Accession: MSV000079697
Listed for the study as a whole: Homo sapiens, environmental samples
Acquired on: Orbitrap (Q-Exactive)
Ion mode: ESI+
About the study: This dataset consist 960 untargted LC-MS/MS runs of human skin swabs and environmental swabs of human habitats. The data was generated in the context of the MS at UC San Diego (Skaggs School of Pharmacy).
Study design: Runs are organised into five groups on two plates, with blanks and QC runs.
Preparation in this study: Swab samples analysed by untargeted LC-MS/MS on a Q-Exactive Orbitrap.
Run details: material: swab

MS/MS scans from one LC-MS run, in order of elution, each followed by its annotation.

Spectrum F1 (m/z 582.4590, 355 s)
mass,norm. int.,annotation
81.0705,0.05,C6H9+
83.0861,0.05,C6H11+
85.1017,0.14,C6H13+
87.0446,1.00,C4H7O2+
88.0479,0.05,
89.0602,0.57,C4H9O2+
97.1017,0.04,C7H13+
110.0716,0.15,
111.0919,0.06,
112.0872,0.17,
133.0860,0.29,C6H13O3+
177.1122,0.10,C8H17O4+
567.4476,0.04,
582.4562,0.04,C30H64NO9+ precursor
Annotation: C30H64NO9+; most likely C30H60O9 as [M+NH4]+. No structure assigned.
Candidates for C30H60O9 [M+NH4]+, with the chance of each: 17% CCCCCCCCCCCCCCOCCOCCOCCOCCOCCOCCOCCOC(C)=O (in silico); 83% something else

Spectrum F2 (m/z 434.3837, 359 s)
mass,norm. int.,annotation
83.0861,0.03,
85.1017,0.17,C6H13+
89.0602,1.00,
90.0635,0.03,
97.1016,0.04,C7H13+
107.0707,0.06,C4H11O3+
133.0860,0.46,
151.0965,0.05,C6H15O4+
177.1121,0.11,
195.1227,0.19,C8H19O5+
239.1487,0.07,
285.2784,0.02,
391.3416,0.21,C22H47O5+ (loss of C2H5N)
392.3447,0.05,
Annotation: Composition C24H52NO5+; not identified further.

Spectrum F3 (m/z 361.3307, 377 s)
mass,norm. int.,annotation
83.0868,0.04,
85.1017,0.21,C6H13+
87.0446,0.64,C4H7O2+
89.0602,1.00,
90.0645,0.04,
97.1018,0.05,C7H13+
107.0706,0.07,C4H11O3+
131.0704,0.45,C6H11O3+
133.0860,0.19,
149.0830,0.04,
151.0965,0.37,C6H15O4+
152.1021,0.03,
163.0773,0.01,
345.3046,0.02,
Annotation: Composition C21H45O4+; not identified further. Likely class: Organooxygen compounds.

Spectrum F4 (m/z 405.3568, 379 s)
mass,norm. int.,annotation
83.0869,0.05,
85.1017,0.22,C6H13+
87.0446,0.61,C4H7O2+
89.0602,1.00,
97.1016,0.06,C7H13+
107.0706,0.10,C4H11O3+
131.0704,0.06,C6H11O3+
133.0860,0.35,
151.0984,0.10,
175.0964,0.31,C8H15O4+
177.1146,0.05,
195.1226,0.19,C8H19O5+
389.3341,0.04,
405.3597,0.07,C23H49O5+ precursor
Annotation: C23H49O5+; most likely C23H48O5 as [M+H]+. No structure assigned.
Candidates for C23H48O5 [M+H]+, with the chance of each: 39% 2-[2-[2-(2-pentadecoxyethoxy)ethoxy]ethoxy]ethanol, CCCCCCCCCCCCCCCOCCOCCOCCOCCO; 8% CC(C)CCCC(C)CCCC(C)CCOCCOCCOCCOCCO; 53% something else

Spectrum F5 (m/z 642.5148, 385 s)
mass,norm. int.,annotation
83.0861,0.05,C6H11+
85.1017,0.18,C6H13+
87.0445,0.07,C4H7O2+
89.0602,1.00,C4H9O2+
90.0636,0.04,
97.1017,0.05,C7H13+
117.0913,0.09,C6H13O2+
133.0860,0.60,C6H13O3+
177.1121,0.19,C8H17O4+
221.1388,0.05,C10H21O5+
299.2940,0.07,C19H39O2+
415.2528,0.04,C18H39O10+
447.3467,0.05,
625.4855,0.06,
Annotation: Composition C33H72NO10+; not identified further.

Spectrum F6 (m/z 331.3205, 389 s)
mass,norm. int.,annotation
85.1017,0.30,C6H13+
89.0602,1.00,
90.0643,0.03,
91.0557,0.30,
95.0867,0.02,
97.1024,0.04,
107.0706,0.86,C4H11O3+
109.1022,0.03,
110.0722,0.02,
149.0596,0.44,
151.0989,0.02,
182.9372,0.02,
240.2686,0.25,
275.7275,0.02,
Annotation: Composition C20H43O3+; not identified further. May be an in-source fragment.

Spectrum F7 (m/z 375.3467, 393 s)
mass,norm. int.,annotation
83.0863,0.03,
85.1018,0.17,C6H13+
87.0446,0.07,C4H7O2+
89.0602,1.00,
90.0636,0.05,
97.1027,0.03,
99.1184,0.02,
107.0707,0.06,C4H11O3+
111.1183,0.02,
131.0704,0.04,
133.0860,0.20,
134.0911,0.01,
151.0965,0.41,C6H15O4+
152.1021,0.02,
Annotation: Composition C22H47O4+; not identified further. Likely class: Organooxygen compounds.

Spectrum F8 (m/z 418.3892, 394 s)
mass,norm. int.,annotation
83.0869,0.05,
85.1017,0.18,C6H13+
87.0447,0.12,C4H7O2+
89.0602,1.00,
107.0707,0.10,C4H11O3+
133.0860,0.36,
151.0965,0.26,C6H15O4+
175.0993,0.04,
177.1126,0.06,
195.1228,0.19,
251.0463,0.22,
307.1093,0.16,
363.1714,0.18,
375.3460,0.08,C22H47O4+ (loss of C2H5N)
Annotation: Composition C24H52NO4+; not identified further. Another ion of the same compound would help confirm this.
